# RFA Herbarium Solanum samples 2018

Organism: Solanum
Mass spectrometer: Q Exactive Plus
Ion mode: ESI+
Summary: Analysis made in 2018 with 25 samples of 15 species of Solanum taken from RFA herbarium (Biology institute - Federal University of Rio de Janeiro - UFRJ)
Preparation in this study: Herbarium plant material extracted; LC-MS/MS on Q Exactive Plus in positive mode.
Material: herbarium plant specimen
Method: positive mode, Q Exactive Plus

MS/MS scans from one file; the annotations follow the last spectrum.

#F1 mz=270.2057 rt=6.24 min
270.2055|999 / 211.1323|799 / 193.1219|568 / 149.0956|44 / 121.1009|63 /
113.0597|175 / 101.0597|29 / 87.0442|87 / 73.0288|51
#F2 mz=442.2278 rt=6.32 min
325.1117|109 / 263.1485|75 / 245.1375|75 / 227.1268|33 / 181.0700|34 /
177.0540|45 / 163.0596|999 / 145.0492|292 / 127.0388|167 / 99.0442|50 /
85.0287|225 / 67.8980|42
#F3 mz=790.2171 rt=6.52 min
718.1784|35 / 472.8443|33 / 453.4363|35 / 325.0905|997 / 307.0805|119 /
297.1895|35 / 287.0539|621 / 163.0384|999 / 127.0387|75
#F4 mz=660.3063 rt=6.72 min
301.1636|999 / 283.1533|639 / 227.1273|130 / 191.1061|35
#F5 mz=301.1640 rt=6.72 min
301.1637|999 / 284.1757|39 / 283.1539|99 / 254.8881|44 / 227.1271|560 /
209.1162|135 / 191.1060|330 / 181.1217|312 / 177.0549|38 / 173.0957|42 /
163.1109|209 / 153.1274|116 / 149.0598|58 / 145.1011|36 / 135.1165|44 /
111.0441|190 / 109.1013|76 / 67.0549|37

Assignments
F1 (270.2057): Ion C15H28NO3+, likely [M]+ of C15H28NO3; structure open.
Peaks: 270.2055 C15H28NO3+ (precursor); 211.1323 C12H19O3+ loss of C3H9N; 193.1219 C12H17O2+ loss of C3H11NO; 121.1009 C9H13+ loss of C6H15NO3; 113.0597 C6H9O2+ loss of C9H19NO; 87.0442 C4H7O2+ loss of C11H21NO; 73.0288 C3H5O2+ loss of C12H23NO
F2 (442.2278): Ion C18H36NO11+, likely [M+NH4]+ of C18H32O11; structure open. Likely class: Fatty Acyls.
Peaks: 325.1117 C12H21O10+ loss of C6H15NO; 263.1485 C12H23O6+ loss of C6H13NO5; 245.1375 C12H21O5+ loss of C6H15NO6; 177.0540 C10H9O3+; 163.0596 C6H11O5+; 145.0492 C6H9O4+; 127.0388 C6H7O3+; 99.0442 C5H7O2+; 85.0287 C4H5O2+
F3 (790.2171): Ion C36H40NO19+, likely [M+NH4]+ of C36H36O19; structure open.
Peaks: 325.0905 C15H17O8+; 307.0805 C15H15O7+; 287.0539 C15H11O6+; 163.0384 C9H7O3+; 127.0387 C6H7O3+
Candidates for C36H36O19 [M+NH4]+, with the chance of each: O=C(C=Cc1ccc(O)c(O)c1)OC1C(OC2C(Oc3c(-c4ccc(O)cc4)oc4cc(O)cc(O)c4c3=O)OC(CO)C(O)C2O)OC(CO)C(O)C1O (0.10); O=C(C=Cc1ccc(O)c(O)c1)OCC1OC(OC2=Cc3c(cc(O)cc3OC3OC(CO)C(O)C(O)C3O)OC2=C2C=CC(=O)C(O)=C2)C(O)C(O)C1O (in silico) (0.07); O=C(C=Cc1ccc(O)c(O)c1)OCC1OC(Oc2c(-c3ccc(O)cc3)oc3cc(OC4OC(CO)C(O)C(O)C4O)cc(O)c3c2=O)C(O)C(O)C1O (0.06); none of these (0.77)
F4 (660.3063): Ion C27H50NO17+, likely [M+NH4]+ of C27H46O17; structure open.
Peaks: 301.1636 C15H25O6+; 283.1533 C15H23O5+; 227.1273 C12H19O4+
F5 (301.1640): Ion formula probably C15H25O6+. Possibly an in-source product of F4.
Peaks: 301.1637 C15H25O6+ (precursor); 283.1539 C15H23O5+ loss of H2O; 227.1271 C12H19O4+ loss of C3H6O2; 209.1162 C12H17O3+ loss of C3H8O3; 191.1060 C12H15O2+ loss of C3H10O4; 181.1217 C11H17O2+ loss of C4H8O4; 173.0957 C12H13O+ loss of C3H12O5; 163.1109 C11H15O+ loss of C4H10O5; 153.1274 C10H17O+ loss of C5H8O5; 149.0598 C9H9O2+ loss of C6H16O4; 145.1011 C11H13+ loss of C4H12O6; 135.1165 C10H15+ loss of C5H10O6; 111.0441 C6H7O2+ loss of C9H18O4; 109.1013 C8H13+ loss of C7H12O6; 67.0549 C5H7+
